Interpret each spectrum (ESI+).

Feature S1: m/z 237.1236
m/z: 87.0440 | abundance: 3; m/z: 89.0598 | abundance: 5; m/z: 90.9767 | abundance: 8; m/z: 111.0441 | abundance: 2; m/z: 114.0549 | abundance: 2; m/z: 120.0810 | abundance: 86 | ion: C8H10N+ loss of C4H7NO3; m/z: 121.0844 | abundance: 5; m/z: 133.0859 | abundance: 2; m/z: 134.0971 | abundance: 3; m/z: 136.0761 | abundance: 2; m/z: 137.0607 | abundance: 2; m/z: 142.0503 | abundance: 6 | ion: C6H8NO3+ loss of C6H9N; m/z: 166.0865 | abundance: 100 | ion: C9H12NO2+ loss of C3H5NO; m/z: 167.0897 | abundance: 10; m/z: 191.1186 | abundance: 7 | ion: C11H15N2O+ loss of CH2O2; m/z: 192.0658 | abundance: 8 | ion: C10H10NO3+ loss of C2H7N; m/z: 213.9235 | abundance: 3; m/z: 237.1224 | abundance: 7 | ion: C12H17N2O3+ precursor
Identity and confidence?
The ion is C12H17N2O3+. Class: Carboxylic acids and derivatives. Eluted at 58 s.
Candidates for C12H16N2O3 [M+H]+, with the chance of each: Ala-phe, CC(N)C(=O)NC(Cc1ccccc1)C(=O)O 29%; 2-(ethylcarbamoylamino)-3-phenylpropanoic acid, CCNC(=O)NC(Cc1ccccc1)C(=O)O 8%; beta-Ala-Phe, NCCC(=O)NC(Cc1ccccc1)C(=O)O 3%; none of these 60%

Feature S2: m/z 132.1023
m/z: 69.0702 | abundance: 5 | ion: C5H9+ loss of CH5NO2; m/z: 70.0654 | abundance: 3; m/z: 72.0811 | abundance: 7 | ion: C4H10N+ loss of C2H4O2; m/z: 72.9375 | abundance: 23; m/z: 86.0966 | abundance: 100 | ion: C5H12N+ loss of CH2O2; m/z: 87.0999 | abundance: 7; m/z: 88.0043 | abundance: 2; m/z: 88.0217 | abundance: 3; m/z: 90.9033 | abundance: 3; m/z: 90.9477 | abundance: 12; m/z: 99.0034 | abundance: 3; m/z: 106.9921 | abundance: 3; m/z: 113.9639 | abundance: 17; m/z: 114.0916 | abundance: 8 | ion: C6H12NO+ loss of H2O; m/z: 116.0708 | abundance: 2; m/z: 122.0196 | abundance: 8; m/z: 125.0029 | abundance: 4; m/z: 132.1021 | abundance: 3 | ion: C6H14NO2+ precursor
Annotation?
Ion C6H14NO2+, likely [M+H]+ of C6H13NO2; structure open. Class: Carboxylic acids and derivatives. Eluted at 64 s.
Candidates for C6H13NO2 [M+H]+, with the chance of each: Leucine, CC(C)CC(N)C(=O)O 29%; Isoleucine, CCC(C)C(N)C(=O)O 12%; Norleucine, CCCCC(N)C(=O)O 5%; none of these 54%

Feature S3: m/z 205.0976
m/z: 81.0701 | abundance: 2; m/z: 95.0856 | abundance: 3; m/z: 116.0531 | abundance: 2; m/z: 118.0654 | abundance: 7 | ion: C8H8N+ loss of C3H5NO2; m/z: 125.0601 | abundance: 4; m/z: 128.9513 | abundance: 4; m/z: 132.0812 | abundance: 6 | ion: C9H10N+ loss of C2H3NO2; m/z: 138.0551 | abundance: 2; m/z: 144.0811 | abundance: 13 | ion: C10H10N+ loss of CH3NO2; m/z: 146.0604 | abundance: 72 | ion: C9H8NO+ loss of C2H5NO; m/z: 147.0634 | abundance: 8; m/z: 159.0922 | abundance: 6 | ion: C10H11N2+ loss of CH2O2; m/z: 163.9401 | abundance: 3; m/z: 170.0605 | abundance: 3 | ion: C11H8NO+ loss of H2O + NH3; m/z: 188.0710 | abundance: 100 | ion: C11H10NO2+ loss of NH3; m/z: 189.0745 | abundance: 13; m/z: 205.0977 | abundance: 4 | ion: C11H13N2O2+ precursor
Identity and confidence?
[M+H]+, C11H12N2O2, NC(Cc1c[nH]c2ccccc12)C(=O)O, Tryptophan [level 2] The spectrum does not separate it from O=C(O)CNCc1c[nH]c2ccccc12. Compound class: Indoles and derivatives. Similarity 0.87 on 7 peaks. Eluted at 70 s.

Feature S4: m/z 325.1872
m/z: 70.0655 | abundance: 61 | ion: C4H8N+; m/z: 71.0839 | abundance: 5; m/z: 72.0812 | abundance: 5 | ion: C4H10N+; m/z: 84.0809 | abundance: 19 | ion: C5H10N+; m/z: 112.0872 | abundance: 11 | ion: C5H10N3+; m/z: 113.0711 | abundance: 30 | ion: C5H9N2O+; m/z: 130.0980 | abundance: 6 | ion: C5H12N3O+ loss of C10H13NO3; m/z: 137.0601 | abundance: 25 | ion: C8H9O2+ loss of C7H16N4O2; m/z: 222.8747 | abundance: 6; m/z: 248.1280 | abundance: 14 | ion: C14H18NO3+ loss of CH7N3O; m/z: 307.1767 | abundance: 25 | ion: C15H23N4O3+ loss of H2O; m/z: 325.1874 | abundance: 100 | ion: C15H25N4O4+ precursor
What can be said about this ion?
The ion is C15H25N4O4+. Class: Phenols. Eluted at 76 s.
Candidates for C15H24N4O4 [M+H]+, with the chance of each: COc1cc(CCC(=O)NCCC(O)CNC(=N)N)ccc1O (in silico) 13%; none of these 87%

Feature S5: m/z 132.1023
m/z: 69.0702 | abundance: 5 | ion: C5H9+ loss of CH5NO2; m/z: 70.0655 | abundance: 4; m/z: 72.0811 | abundance: 6 | ion: C4H10N+ loss of C2H4O2; m/z: 72.9374 | abundance: 32; m/z: 86.0966 | abundance: 100 | ion: C5H12N+ loss of CH2O2; m/z: 87.0999 | abundance: 5; m/z: 88.0044 | abundance: 3; m/z: 90.9033 | abundance: 4; m/z: 90.9477 | abundance: 12; m/z: 97.0077 | abundance: 3; m/z: 99.0034 | abundance: 4; m/z: 106.9921 | abundance: 3; m/z: 108.9585 | abundance: 2; m/z: 113.9640 | abundance: 25; m/z: 114.0916 | abundance: 7 | ion: C6H12NO+ loss of H2O; m/z: 122.0195 | abundance: 9; m/z: 125.0029 | abundance: 5; m/z: 132.1026 | abundance: 5 | ion: C6H14NO2+ precursor
What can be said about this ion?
Ion C6H14NO2+, likely [M+H]+ of C6H13NO2; structure open. Class: Carboxylic acids and derivatives. Eluted at 76 s.
Candidates for C6H13NO2 [M+H]+, with the chance of each: Leucine, CC(C)CC(N)C(=O)O 29%; Isoleucine, CCC(C)C(N)C(=O)O 12%; Norleucine, CCCCC(N)C(=O)O 5%; none of these 54%

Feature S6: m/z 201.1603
m/z: 72.0811 | abundance: 15 | ion: C4H10N+ loss of C6H11NO2; m/z: 86.0966 | abundance: 14 | ion: C5H12N+ loss of C5H9NO2; m/z: 113.9639 | abundance: 8; m/z: 114.0915 | abundance: 9 | ion: C6H12NO+ loss of C4H9NO; m/z: 115.9795 | abundance: 11; m/z: 128.1073 | abundance: 100 | ion: C7H14NO+ loss of C3H7NO; m/z: 129.1388 | abundance: 11 | ion: C7H17N2+ loss of C3H4O2; m/z: 131.1184 | abundance: 15 | ion: C6H15N2O+ loss of C4H6O; m/z: 131.9746 | abundance: 52; m/z: 132.9699 | abundance: 21; m/z: 142.1230 | abundance: 8 | ion: C8H16NO+ loss of C2H5NO; m/z: 145.1339 | abundance: 78 | ion: C7H17N2O+ loss of C3H4O; m/z: 149.9851 | abundance: 16; m/z: 155.9750 | abundance: 15; m/z: 159.9695 | abundance: 24; m/z: 177.9566 | abundance: 12; m/z: 177.9799 | abundance: 12; m/z: 201.1603 | abundance: 24 | ion: C10H21N2O2+ precursor
Which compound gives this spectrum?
Ion C10H21N2O2+, likely [M+H]+ of C10H20N2O2; structure open. Class: Carboxylic acids and derivatives. Eluted at 77 s.
Candidates for C10H20N2O2 [M+H]+, with the chance of each: CCC(=O)NCCCCCNC(C)=O (in silico) 15%; none of these 85%

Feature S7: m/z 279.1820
m/z: 72.0811 | abundance: 18 | ion: C4H10N+; m/z: 80.9481 | abundance: 7; m/z: 84.0811 | abundance: 4 | ion: C5H10N+ loss of C9H13N3O2; m/z: 86.0966 | abundance: 10 | ion: C5H12N+ loss of C9H11N3O2; m/z: 91.8886 | abundance: 5; m/z: 107.0493 | abundance: 14 | ion: C7H7O+ loss of C7H16N4O; m/z: 114.1028 | abundance: 19 | ion: C5H12N3+ loss of C9H11NO2; m/z: 115.0871 | abundance: 8 | ion: C5H11N2O+ loss of C9H12N2O; m/z: 137.0606 | abundance: 4 | ion: C8H9O2+ loss of C6H14N4; m/z: 149.0234 | abundance: 18; m/z: 149.0600 | abundance: 6 | ion: C9H9O2+ loss of C5H14N4; m/z: 214.0056 | abundance: 4; m/z: 219.1494 | abundance: 15 | ion: C13H19N2O+ loss of CH4N2O; m/z: 220.1334 | abundance: 38 | ion: C13H18NO2+ loss of CH5N3; m/z: 221.1368 | abundance: 7; m/z: 231.2605 | abundance: 4; m/z: 262.1554 | abundance: 25 | ion: C14H20N3O2+ loss of NH3; m/z: 279.1820 | abundance: 100 | ion: C14H23N4O2+ precursor
What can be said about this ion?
Ion C14H23N4O2+, likely [M+H]+ of C14H22N4O2; structure open. Eluted at 79 s.
Candidates for C14H22N4O2 [M+H]+, with the chance of each: N=C(N)NCCCCNC(=O)CCc1ccc(O)cc1 (in silico) 22%; none of these 78%

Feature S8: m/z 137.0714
m/z: 55.9349 | abundance: 7; m/z: 67.0546 | abundance: 4 | ion: C5H7+ loss of C2H2N2O; m/z: 72.9373 | abundance: 4; m/z: 81.0701 | abundance: 11 | ion: C6H9+ loss of CN2O; m/z: 82.0653 | abundance: 6 | ion: C5H8N+ loss of C2HNO; m/z: 91.0542 | abundance: 12; m/z: 93.0699 | abundance: 4; m/z: 94.0652 | abundance: 5 | ion: C6H8N+ loss of HNCO; m/z: 95.0604 | abundance: 43 | ion: C5H7N2+ loss of C2H2O; m/z: 95.0856 | abundance: 4; m/z: 96.0445 | abundance: 20 | ion: C5H6NO+ loss of C2H3N; m/z: 109.0651 | abundance: 6; m/z: 110.0602 | abundance: 12 | ion: C6H8NO+ loss of HCN; m/z: 110.0964 | abundance: 5; m/z: 113.9639 | abundance: 6; m/z: 120.0447 | abundance: 7 | ion: C7H6NO+ loss of NH3; m/z: 128.9510 | abundance: 16; m/z: 137.0714 | abundance: 100 | ion: C7H9N2O+ precursor
Identity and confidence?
The ion is C7H9N2O+. Eluted at 83 s.

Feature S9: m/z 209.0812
m/z: 62.0605 | abundance: 12; m/z: 70.0654 | abundance: 9; m/z: 72.0811 | abundance: 13; m/z: 80.9480 | abundance: 13; m/z: 87.0441 | abundance: 34 | ion: C4H7O2+ loss of C7H6O2; m/z: 95.0493 | abundance: 10 | ion: C6H7O+ loss of C5H6O3; m/z: 96.0446 | abundance: 21; m/z: 107.0495 | abundance: 12 | ion: C7H7O+ loss of C4H6O3; m/z: 121.0649 | abundance: 15 | ion: C8H9O+ loss of C3H4O3; m/z: 123.0444 | abundance: 20 | ion: C7H7O2+ loss of C4H6O2; m/z: 139.1231 | abundance: 8; m/z: 149.0600 | abundance: 100 | ion: C9H9O2+ loss of C2H4O2; m/z: 150.0637 | abundance: 14; m/z: 151.0393 | abundance: 13 | ion: C8H7O3+ loss of C3H6O; m/z: 163.0753 | abundance: 37 | ion: C10H11O2+ loss of CH2O2; m/z: 181.0976 | abundance: 9; m/z: 191.0708 | abundance: 19 | ion: C11H11O3+ loss of H2O; m/z: 192.1023 | abundance: 11
Which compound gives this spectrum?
Ion C11H13O4+, likely [M+H]+ of C11H12O4; structure open. Eluted at 84 s.

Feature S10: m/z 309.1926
m/z: 60.0561 | abundance: 3; m/z: 70.0655 | abundance: 5 | ion: C4H8N+; m/z: 72.0811 | abundance: 25 | ion: C4H10N+; m/z: 97.0760 | abundance: 3 | ion: C5H9N2+; m/z: 98.0600 | abundance: 4 | ion: C5H8NO+; m/z: 107.0493 | abundance: 5 | ion: C7H7O+; m/z: 114.1028 | abundance: 32 | ion: C5H12N3+ loss of C10H13NO3; m/z: 115.0867 | abundance: 19 | ion: C5H11N2O+ loss of C10H14N2O2; m/z: 131.1295 | abundance: 9 | ion: C5H15N4+ loss of C10H10O3; m/z: 137.0601 | abundance: 23 | ion: C8H9O2+ loss of C7H16N4O; m/z: 179.0706 | abundance: 12 | ion: C10H11O3+ loss of C5H14N4; m/z: 249.1598 | abundance: 18 | ion: C14H21N2O2+ loss of CH4N2O; m/z: 250.1440 | abundance: 40 | ion: C14H20NO3+ loss of CH5N3; m/z: 251.1473 | abundance: 6; m/z: 286.2673 | abundance: 3; m/z: 292.1657 | abundance: 25 | ion: C15H22N3O3+ loss of NH3; m/z: 293.1700 | abundance: 7; m/z: 309.1922 | abundance: 100 | ion: C15H25N4O3+ precursor
Best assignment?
Ion C15H25N4O3+, likely [M+H]+ of C15H24N4O3; structure open. Eluted at 93 s.
Candidates for C15H24N4O3 [M+H]+, with the chance of each: COc1cc(CCC(=O)NCCCCNC(=N)N)ccc1O (in silico) 13%; COc1ccc(CCC(=O)NCCCCNC(=N)N)cc1O (in silico) 7%; none of these 80%

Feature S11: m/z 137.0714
m/z: 55.9349 | abundance: 8; m/z: 67.0547 | abundance: 6 | ion: C5H7+ loss of C2H2N2O; m/z: 81.0701 | abundance: 7 | ion: C6H9+ loss of CN2O; m/z: 82.0654 | abundance: 6 | ion: C5H8N+ loss of C2HNO; m/z: 91.0543 | abundance: 9; m/z: 95.0492 | abundance: 6 | ion: C6H7O+ loss of CH2N2; m/z: 95.0605 | abundance: 44 | ion: C5H7N2+ loss of C2H2O; m/z: 95.0856 | abundance: 4; m/z: 96.0445 | abundance: 26 | ion: C5H6NO+ loss of C2H3N; m/z: 109.0651 | abundance: 6; m/z: 110.0602 | abundance: 10 | ion: C6H8NO+ loss of HCN; m/z: 110.0967 | abundance: 6; m/z: 113.9641 | abundance: 7; m/z: 120.0446 | abundance: 6 | ion: C7H6NO+ loss of NH3; m/z: 121.0651 | abundance: 6; m/z: 124.0396 | abundance: 6; m/z: 128.9512 | abundance: 16; m/z: 137.0714 | abundance: 100 | ion: C7H9N2O+ precursor
Which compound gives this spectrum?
The ion is C7H9N2O+. Eluted at 93 s.

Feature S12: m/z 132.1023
m/z: 69.0702 | abundance: 3; m/z: 70.0655 | abundance: 2; m/z: 72.0811 | abundance: 5 | ion: C4H10N+ loss of C2H4O2; m/z: 72.9374 | abundance: 35; m/z: 86.0601 | abundance: 3; m/z: 86.0965 | abundance: 100 | ion: C5H12N+ loss of CH2O2; m/z: 87.0999 | abundance: 5; m/z: 88.0044 | abundance: 2; m/z: 90.9033 | abundance: 6; m/z: 90.9478 | abundance: 17; m/z: 99.0034 | abundance: 6; m/z: 105.0701 | abundance: 2; m/z: 106.9921 | abundance: 4; m/z: 113.9640 | abundance: 27; m/z: 114.0916 | abundance: 7 | ion: C6H12NO+ loss of H2O; m/z: 122.0196 | abundance: 8; m/z: 125.0029 | abundance: 4; m/z: 132.1023 | abundance: 4 | ion: C6H14NO2+ precursor
What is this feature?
Ion C6H14NO2+, likely [M+H]+ of C6H13NO2; structure open. Class: Carboxylic acids and derivatives. Eluted at 104 s.
Candidates for C6H13NO2 [M+H]+, with the chance of each: Leucine, CC(C)CC(N)C(=O)O 29%; Isoleucine, CCC(C)C(N)C(=O)O 12%; Norleucine, CCCCC(N)C(=O)O 5%; none of these 54%

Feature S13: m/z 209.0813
m/z: 70.0654 | abundance: 8; m/z: 80.9481 | abundance: 17; m/z: 87.0443 | abundance: 18 | ion: C4H7O2+ loss of C7H6O2; m/z: 99.0443 | abundance: 5 | ion: C5H7O2+ loss of C6H6O2; m/z: 99.1278 | abundance: 6; m/z: 123.0220 | abundance: 7; m/z: 123.0444 | abundance: 21 | ion: C7H7O2+ loss of C4H6O2; m/z: 130.9299 | abundance: 6; m/z: 131.0496 | abundance: 34 | ion: C9H7O+ loss of C2H6O3; m/z: 145.0651 | abundance: 7 | ion: C10H9O+ loss of CH2O2 + H2O; m/z: 149.0601 | abundance: 100 | ion: C9H9O2+ loss of C2H4O2; m/z: 151.0393 | abundance: 11 | ion: C8H7O3+ loss of C3H6O; m/z: 171.1320 | abundance: 6; m/z: 191.0822 | abundance: 7; m/z: 192.1025 | abundance: 10; m/z: 192.8959 | abundance: 6; m/z: 193.0870 | abundance: 6; m/z: 206.0431 | abundance: 6
Best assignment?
The ion is C11H13O4+. Eluted at 105 s.

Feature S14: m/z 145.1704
m/z: 60.0813 | abundance: 6 | ion: C3H10N+ loss of C5H11N; m/z: 72.0811 | abundance: 39 | ion: C4H10N+ loss of C4H11N; m/z: 84.0811 | abundance: 13; m/z: 84.9599 | abundance: 15; m/z: 85.0286 | abundance: 6; m/z: 86.0966 | abundance: 46 | ion: C5H12N+ loss of C3H9N; m/z: 99.0441 | abundance: 9; m/z: 100.0758 | abundance: 12; m/z: 100.1122 | abundance: 100 | ion: C6H14N+ loss of C2H7N; m/z: 101.1156 | abundance: 10; m/z: 102.9705 | abundance: 6; m/z: 112.1124 | abundance: 5; m/z: 118.9677 | abundance: 9; m/z: 121.9665 | abundance: 25; m/z: 122.0196 | abundance: 76; m/z: 123.9648 | abundance: 10; m/z: 128.0197 | abundance: 6; m/z: 128.1072 | abundance: 15
Best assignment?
Ion C8H21N2+, likely [M+H]+ of C8H20N2; structure open. Class: Organonitrogen compounds. Eluted at 109 s.

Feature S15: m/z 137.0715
m/z: 55.9349 | abundance: 6; m/z: 67.0546 | abundance: 4 | ion: C5H7+ loss of C2H2N2O; m/z: 81.0701 | abundance: 8 | ion: C6H9+ loss of CN2O; m/z: 82.0653 | abundance: 9 | ion: C5H8N+ loss of C2HNO; m/z: 91.0543 | abundance: 13; m/z: 93.0698 | abundance: 5; m/z: 94.0651 | abundance: 4 | ion: C6H8N+ loss of HNCO; m/z: 95.0492 | abundance: 5 | ion: C6H7O+ loss of CH2N2; m/z: 95.0605 | abundance: 37 | ion: C5H7N2+ loss of C2H2O; m/z: 96.0444 | abundance: 16 | ion: C5H6NO+ loss of C2H3N; m/z: 110.0603 | abundance: 12 | ion: C6H8NO+ loss of HCN; m/z: 110.0967 | abundance: 8; m/z: 113.9639 | abundance: 5; m/z: 114.9715 | abundance: 4; m/z: 120.0447 | abundance: 6 | ion: C7H6NO+ loss of NH3; m/z: 121.0651 | abundance: 10; m/z: 128.9511 | abundance: 13; m/z: 137.0714 | abundance: 100 | ion: C7H9N2O+ precursor
Best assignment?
The ion is C7H9N2O+. Eluted at 114 s.

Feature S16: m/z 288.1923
m/z: 70.0655 | abundance: 8 | ion: C4H8N+; m/z: 72.0811 | abundance: 32 | ion: C4H10N+; m/z: 84.0811 | abundance: 5 | ion: C5H10N+; m/z: 86.0966 | abundance: 36 | ion: C5H12N+; m/z: 90.9767 | abundance: 23; m/z: 116.0712 | abundance: 6 | ion: C5H10NO2+ loss of C8H16N2O2; m/z: 129.1025 | abundance: 100 | ion: C6H13N2O+ loss of C7H13NO3; m/z: 130.1063 | abundance: 6; m/z: 132.1023 | abundance: 22 | ion: C6H14NO2+ loss of C7H12N2O2; m/z: 143.1183 | abundance: 40 | ion: C7H15N2O+ loss of C6H11NO3; m/z: 144.1215 | abundance: 5; m/z: 157.0974 | abundance: 13 | ion: C7H13N2O2+ loss of C6H13NO2; m/z: 171.1133 | abundance: 8 | ion: C8H15N2O2+ loss of C5H11NO2; m/z: 208.8837 | abundance: 9; m/z: 226.8940 | abundance: 7; m/z: 236.8781 | abundance: 6; m/z: 248.9005 | abundance: 7; m/z: 264.8732 | abundance: 6
Best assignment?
Ion C13H26N3O4+, likely [M+H]+ of C13H25N3O4; structure open. Class: Carboxylic acids and derivatives. Eluted at 117 s.
Candidates for C13H25N3O4 [M+H]+, with the chance of each: Gly-Val-Leu, CC(C)CC(NC(=O)C(NC(=O)CN)C(C)C)C(=O)O 32%; Gly-Val-Ile, CCC(C)C(NC(=O)C(NC(=O)CN)C(C)C)C(=O)O 7%; none of these 61%

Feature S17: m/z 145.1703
m/z: 58.0657 | abundance: 8 | ion: C3H8N+ loss of C5H13N; m/z: 72.0811 | abundance: 32 | ion: C4H10N+ loss of C4H11N; m/z: 84.0810 | abundance: 7; m/z: 84.9599 | abundance: 13; m/z: 86.0966 | abundance: 57 | ion: C5H12N+ loss of C3H9N; m/z: 99.0442 | abundance: 10; m/z: 100.0758 | abundance: 14; m/z: 100.1122 | abundance: 100 | ion: C6H14N+ loss of C2H7N; m/z: 101.1157 | abundance: 12; m/z: 102.9706 | abundance: 6; m/z: 103.9558 | abundance: 7; m/z: 118.0655 | abundance: 6; m/z: 118.9676 | abundance: 8; m/z: 121.9664 | abundance: 34; m/z: 122.0195 | abundance: 80; m/z: 123.9647 | abundance: 10; m/z: 128.0708 | abundance: 6; m/z: 128.1073 | abundance: 17
Which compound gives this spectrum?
Ion C8H21N2+, likely [M+H]+ of C8H20N2; structure open. Eluted at 120 s.

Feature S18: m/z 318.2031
m/z: 60.0449 | abundance: 10 | ion: C2H6NO+; m/z: 70.0654 | abundance: 24 | ion: C4H8N+; m/z: 72.0811 | abundance: 25 | ion: C4H10N+; m/z: 84.0446 | abundance: 6 | ion: C4H6NO+; m/z: 84.0809 | abundance: 22 | ion: C5H10N+; m/z: 86.0966 | abundance: 52 | ion: C5H12N+; m/z: 87.0555 | abundance: 16 | ion: C3H7N2O+; m/z: 110.0715 | abundance: 7 | ion: C5H8N3+; m/z: 116.0714 | abundance: 7 | ion: C5H10NO2+; m/z: 117.1592 | abundance: 6; m/z: 120.0811 | abundance: 8 | ion: C8H10N+ loss of C6H18N2O5; m/z: 146.1177 | abundance: 8 | ion: C7H16NO2+ loss of C7H12N2O3; m/z: 159.1132 | abundance: 43 | ion: C7H15N2O2+ loss of C7H13NO3; m/z: 173.1288 | abundance: 100 | ion: C8H17N2O2+ loss of C6H11NO3; m/z: 174.1322 | abundance: 15; m/z: 184.0430 | abundance: 6; m/z: 201.1239 | abundance: 26 | ion: C9H17N2O3+ loss of C5H11NO2; m/z: 308.8891 | abundance: 6
Which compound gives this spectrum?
Ion C14H28N3O5+, likely [M+H]+ of C14H27N3O5; structure open. Class: Carboxylic acids and derivatives. Eluted at 128 s.
Candidates for C14H27N3O5 [M+H]+, with the chance of each: Ser-Leu-Val, CC(C)CC(NC(=O)C(N)CO)C(=O)NC(C(=O)O)C(C)C 6%; Ser-Ile-Val, CCC(C)C(NC(=O)C(N)CO)C(=O)NC(C(=O)O)C(C)C 4%; Leu-Ser-Val, CC(C)CC(N)C(=O)NC(CO)C(=O)NC(C(=O)O)C(C)C 3%; none of these 87%

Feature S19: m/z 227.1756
m/z: 70.0654 | abundance: 7 | ion: C4H8N+ loss of C8H15NO2; m/z: 72.0811 | abundance: 9 | ion: C4H10N+ loss of C8H13NO2; m/z: 84.0810 | abundance: 7 | ion: C5H10N+ loss of C7H13NO2; m/z: 86.0966 | abundance: 6 | ion: C5H12N+ loss of C7H11NO2; m/z: 90.9767 | abundance: 31; m/z: 100.1122 | abundance: 100 | ion: C6H14N+ loss of C6H9NO2; m/z: 101.1157 | abundance: 7; m/z: 120.0810 | abundance: 8 | ion: C8H10N+ loss of C4H13NO2; m/z: 127.0757 | abundance: 6 | ion: C7H11O2+ loss of C5H12N2; m/z: 149.0965 | abundance: 10 | ion: C10H13O+ loss of C2H10N2O; m/z: 151.0757 | abundance: 7; m/z: 167.0704 | abundance: 7; m/z: 167.1069 | abundance: 14 | ion: C10H15O2+ loss of C2H8N2; m/z: 181.0974 | abundance: 10; m/z: 191.1065 | abundance: 5; m/z: 209.1653 | abundance: 27 | ion: C12H21N2O+ loss of H2O; m/z: 213.1128 | abundance: 9; m/z: 227.1756 | abundance: 44 | ion: C12H23N2O2+ precursor
Annotation?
The ion is C12H23N2O2+. Eluted at 130 s.

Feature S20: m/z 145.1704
m/z: 58.0657 | abundance: 6 | ion: C3H8N+ loss of C5H13N; m/z: 60.0813 | abundance: 7 | ion: C3H10N+ loss of C5H11N; m/z: 72.0811 | abundance: 25 | ion: C4H10N+ loss of C4H11N; m/z: 84.0810 | abundance: 9; m/z: 84.9598 | abundance: 14; m/z: 86.0966 | abundance: 44 | ion: C5H12N+ loss of C3H9N; m/z: 99.0442 | abundance: 9; m/z: 100.0759 | abundance: 8; m/z: 100.1122 | abundance: 100 | ion: C6H14N+ loss of C2H7N; m/z: 101.1157 | abundance: 10; m/z: 103.9557 | abundance: 9; m/z: 115.1187 | abundance: 5; m/z: 121.9665 | abundance: 33; m/z: 122.0195 | abundance: 63; m/z: 123.9645 | abundance: 10; m/z: 128.0196 | abundance: 6; m/z: 128.1073 | abundance: 14; m/z: 145.1703 | abundance: 7 | ion: C8H21N2+ precursor
What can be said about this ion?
Ion C8H21N2+, likely [M+H]+ of C8H20N2; structure open. Class: Organonitrogen compounds. Eluted at 134 s.

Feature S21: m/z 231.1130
m/z: 56.0501 | abundance: 3 | ion: C3H6N+ loss of C10H9NO2; m/z: 70.0655 | abundance: 3; m/z: 74.0240 | abundance: 6 | ion: C2H4NO2+ loss of C11H11N; m/z: 91.8894 | abundance: 2; m/z: 102.0551 | abundance: 3 | ion: C4H8NO2+ loss of C9H7N; m/z: 130.0655 | abundance: 21 | ion: C9H8N+ indolylmethyl (quinolinium); m/z: 144.0811 | abundance: 9 | ion: C10H10N+ loss of C3H5NO2; m/z: 146.0605 | abundance: 12 | ion: C9H8NO+ loss of C4H7NO; m/z: 154.0655 | abundance: 5 | ion: C11H8N+ loss of C2H7NO2; m/z: 157.0888 | abundance: 3; m/z: 158.0966 | abundance: 100 | ion: C11H12N+ loss of C2H3NO2; m/z: 159.1000 | abundance: 13; m/z: 168.0810 | abundance: 23 | ion: C12H10N+ loss of CH5NO2; m/z: 188.0710 | abundance: 33 | ion: C11H10NO2+ loss of C2H5N; m/z: 189.0747 | abundance: 3; m/z: 214.0867 | abundance: 34 | ion: C13H12NO2+ loss of NH3; m/z: 215.0896 | abundance: 7; m/z: 231.1127 | abundance: 20 | ion: C13H15N2O2+ precursor
What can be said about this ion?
[M+H]+ of Tetrahydroharman-3-carboxylic acid (C13H14N2O2); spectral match. CC1NC(C(=O)O)Cc2c1[nH]c1ccccc21. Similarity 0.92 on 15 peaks. Eluted at 137 s.

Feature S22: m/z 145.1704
m/z: 58.0657 | abundance: 7 | ion: C3H8N+ loss of C5H13N; m/z: 60.0813 | abundance: 6 | ion: C3H10N+ loss of C5H11N; m/z: 62.9295 | abundance: 8; m/z: 71.0495 | abundance: 8; m/z: 72.0811 | abundance: 25 | ion: C4H10N+ loss of C4H11N; m/z: 84.9599 | abundance: 7; m/z: 86.0966 | abundance: 36 | ion: C5H12N+ loss of C3H9N; m/z: 100.0758 | abundance: 9; m/z: 100.1122 | abundance: 100 | ion: C6H14N+ loss of C2H7N; m/z: 101.1156 | abundance: 14; m/z: 103.9558 | abundance: 12; m/z: 115.1188 | abundance: 10; m/z: 121.9665 | abundance: 55; m/z: 122.0196 | abundance: 40; m/z: 123.9648 | abundance: 22; m/z: 127.1122 | abundance: 8; m/z: 128.1072 | abundance: 8; m/z: 145.1703 | abundance: 8 | ion: C8H21N2+ precursor
Identity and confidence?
Ion C8H21N2+, likely [M+H]+ of C8H20N2; structure open. Class: Organonitrogen compounds. Eluted at 156 s.

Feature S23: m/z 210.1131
m/z: 87.0442 | abundance: 5 | ion: C4H7O2+ loss of C7H9NO; m/z: 91.8882 | abundance: 2; m/z: 95.0857 | abundance: 5 | ion: C7H11+ loss of C4H5NO3; m/z: 96.0809 | abundance: 3; m/z: 123.0808 | abundance: 4 | ion: C8H11O+ loss of C3H5NO2; m/z: 124.0761 | abundance: 100 | ion: C7H10NO+ loss of C4H6O2; m/z: 125.0796 | abundance: 7; m/z: 135.1174 | abundance: 2; m/z: 137.0966 | abundance: 4; m/z: 147.1173 | abundance: 4; m/z: 164.1073 | abundance: 19 | ion: C10H14NO+ loss of CH2O2; m/z: 165.0912 | abundance: 10 | ion: C10H13O2+ loss of CH3NO; m/z: 168.1022 | abundance: 3; m/z: 175.0965 | abundance: 3; m/z: 192.1025 | abundance: 13 | ion: C11H14NO2+ loss of H2O; m/z: 193.0862 | abundance: 3; m/z: 193.1064 | abundance: 2; m/z: 210.1128 | abundance: 39 | ion: C11H16NO3+ precursor
What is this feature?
Ion C11H16NO3+, likely [M+H]+ of C11H15NO3; structure open. Eluted at 179 s.

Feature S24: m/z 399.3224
m/z: 69.0703 | abundance: 4 | ion: C5H9+; m/z: 70.0655 | abundance: 5 | ion: C4H8N+; m/z: 71.0859 | abundance: 4 | ion: C5H11+; m/z: 72.0811 | abundance: 72 | ion: C4H10N+; m/z: 89.1075 | abundance: 7 | ion: C4H13N2+; m/z: 93.0700 | abundance: 9 | ion: C7H9+; m/z: 129.0550 | abundance: 5 | ion: C6H9O3+; m/z: 138.1282 | abundance: 4; m/z: 167.1433 | abundance: 5 | ion: C11H19O+; m/z: 275.2010 | abundance: 5; m/z: 276.1231 | abundance: 11; m/z: 346.2746 | abundance: 10 | ion: C22H36NO2+ loss of 2 H2O + NH3; m/z: 363.3008 | abundance: 32 | ion: C22H39N2O2+ loss of 2 H2O; m/z: 364.2848 | abundance: 15 | ion: C22H38NO3+ loss of H2O + NH3; m/z: 364.3049 | abundance: 9; m/z: 365.2885 | abundance: 5; m/z: 381.3115 | abundance: 100 | ion: C22H41N2O3+ loss of H2O; m/z: 382.3148 | abundance: 26
What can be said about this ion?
Ion C22H43N2O4+, likely [M+H]+ of C22H42N2O4; structure open. Eluted at 208 s.

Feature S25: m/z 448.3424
m/z: 76.0397 | abundance: 3; m/z: 81.0337 | abundance: 8 | ion: C5H5O+; m/z: 91.8888 | abundance: 4; m/z: 95.0491 | abundance: 3; m/z: 128.0708 | abundance: 19 | ion: C6H10NO2+; m/z: 159.1171 | abundance: 5 | ion: C12H15+; m/z: 161.1328 | abundance: 4 | ion: C12H17+; m/z: 175.0393 | abundance: 4; m/z: 215.0708 | abundance: 6 | ion: C13H11O3+; m/z: 255.2108 | abundance: 6 | ion: C19H27+ loss of C8H19NO4; m/z: 257.0808 | abundance: 5; m/z: 273.2216 | abundance: 8 | ion: C19H29O+ loss of C8H17NO3; m/z: 389.2393 | abundance: 3; m/z: 430.3015 | abundance: 3; m/z: 430.3318 | abundance: 100 | ion: C27H44NO3+ loss of H2O; m/z: 431.3349 | abundance: 37; m/z: 432.3369 | abundance: 4; m/z: 448.3418 | abundance: 7 | ion: C27H46NO4+ precursor
What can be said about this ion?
The ion is C27H46NO4+. Class: Steroids and steroid derivatives. Eluted at 209 s.

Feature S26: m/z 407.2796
m/z: 133.1015 | abundance: 11 | ion: C10H13+; m/z: 145.1015 | abundance: 11 | ion: C11H13+; m/z: 147.1172 | abundance: 12 | ion: C11H15+; m/z: 159.1170 | abundance: 14 | ion: C12H15+; m/z: 161.1328 | abundance: 11 | ion: C12H17+; m/z: 211.1487 | abundance: 10 | ion: C16H19+ loss of C8H20O5; m/z: 213.1642 | abundance: 14 | ion: C16H21+ loss of C8H18O5; m/z: 307.2418 | abundance: 10; m/z: 319.2421 | abundance: 10; m/z: 325.2529 | abundance: 13; m/z: 335.2375 | abundance: 13; m/z: 337.2530 | abundance: 33; m/z: 343.2642 | abundance: 11; m/z: 353.2479 | abundance: 30; m/z: 355.2635 | abundance: 100; m/z: 356.2666 | abundance: 16; m/z: 371.2583 | abundance: 19; m/z: 373.2743 | abundance: 47
Identity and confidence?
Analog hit: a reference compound | CC(CCC(=O)OCC=CCO)C1CCC2C3C(=O)CC4CC(O)CCC4(C)C3CCC12C | [M+H]+ | delta -54.0470 | -C4H6. So [M+H]+ of C24H38O5. Treat the relationship as a lead only. Eluted at 212 s.

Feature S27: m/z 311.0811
m/z: 80.0498 | abundance: 10; m/z: 85.0284 | abundance: 6; m/z: 92.0494 | abundance: 13 | ion: C6H6N+; m/z: 102.1073 | abundance: 5; m/z: 105.0700 | abundance: 5; m/z: 108.0446 | abundance: 28 | ion: C6H6NO+; m/z: 123.0811 | abundance: 5; m/z: 142.0681 | abundance: 5; m/z: 145.1016 | abundance: 9; m/z: 147.0443 | abundance: 6; m/z: 156.0116 | abundance: 72 | ion: C6H6NO2S+ loss of C6H9N3O2; m/z: 156.0770 | abundance: 56 | ion: C6H10N3O2+ loss of C6H5NO2S; m/z: 212.0398 | abundance: 6; m/z: 218.0229 | abundance: 17 | ion: C6H8N3O4S+ loss of C6H7N; m/z: 220.8478 | abundance: 6; m/z: 245.1040 | abundance: 21 | ion: C12H13N4O2+ loss of H2O2S; m/z: 274.9632 | abundance: 5; m/z: 311.0810 | abundance: 100 | ion: C12H15N4O4S+ precursor
Best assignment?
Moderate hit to Sulfadimethoxine, COc1cc(NS(=O)(=O)c2ccc(N)cc2)nc(OC)n1; C12H14N4O4S as [M+H]+. The formula is firmer than the structure. Could also be Sulfadoxine (COc1ncnc(NS(=O)(=O)c2ccc(N)cc2)c1OC). Class: Benzene and substituted derivatives. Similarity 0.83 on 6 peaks. Eluted at 214 s.

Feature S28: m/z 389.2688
m/z: 71.0859 | abundance: 15 | ion: C5H11+; m/z: 81.0702 | abundance: 13 | ion: C6H9+; m/z: 107.0857 | abundance: 13 | ion: C8H11+; m/z: 145.1017 | abundance: 19 | ion: C11H13+; m/z: 147.1172 | abundance: 16 | ion: C11H15+; m/z: 149.0237 | abundance: 100 | ion: C8H5O3+; m/z: 159.1172 | abundance: 14 | ion: C12H15+; m/z: 161.1327 | abundance: 12 | ion: C12H17+; m/z: 197.1332 | abundance: 29 | ion: C15H17+ loss of C9H20O4; m/z: 199.1488 | abundance: 15 | ion: C15H19+ loss of C9H18O4; m/z: 243.1383 | abundance: 26 | ion: C16H19O2+ loss of C8H18O2; m/z: 307.2423 | abundance: 48 | ion: C23H31+ loss of CH6O4; m/z: 308.2456 | abundance: 15; m/z: 325.2529 | abundance: 23 | ion: C23H33O+ loss of CH2O2 + H2O; m/z: 335.2373 | abundance: 23 | ion: C24H31O+ loss of 3 H2O; m/z: 353.2480 | abundance: 51 | ion: C24H33O2+ loss of 2 H2O; m/z: 354.2514 | abundance: 15; m/z: 371.2587 | abundance: 14 | ion: C24H35O3+ loss of H2O
Best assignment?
The ion is C24H37O4+. Eluted at 218 s.

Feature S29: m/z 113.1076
m/z: 56.0500 | abundance: 5 | ion: C3H6N+ loss of C3H7N; m/z: 58.0657 | abundance: 20 | ion: C3H8N+ loss of C3H5N; m/z: 68.0499 | abundance: 8 | ion: C4H6N+ loss of C2H7N; m/z: 70.0655 | abundance: 100 | ion: C4H8N+ loss of C2H5N; m/z: 71.0294 | abundance: 71; m/z: 71.0689 | abundance: 6; m/z: 72.0811 | abundance: 40 | ion: C4H10N+ loss of C2H3N; m/z: 72.9374 | abundance: 25; m/z: 79.0545 | abundance: 10; m/z: 80.0346 | abundance: 21; m/z: 85.0762 | abundance: 22 | ion: C4H9N2+ loss of C2H4; m/z: 86.0602 | abundance: 9; m/z: 90.9478 | abundance: 13; m/z: 96.0444 | abundance: 7; m/z: 96.0809 | abundance: 97 | ion: C6H10N+ loss of NH3; m/z: 97.0843 | abundance: 9; m/z: 100.0246 | abundance: 6; m/z: 113.1076 | abundance: 58 | ion: C6H13N2+ precursor
Identity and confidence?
The ion is C6H13N2+. Eluted at 223 s.

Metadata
Organism or sample type: Homo sapiens
Instrument: Q Exactive
Preparation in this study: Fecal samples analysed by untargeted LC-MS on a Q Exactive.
Material: feces
Clinical group: inflammatory bowel disease
Dataset: IBD Stool Samples Metabolomics
Keywords: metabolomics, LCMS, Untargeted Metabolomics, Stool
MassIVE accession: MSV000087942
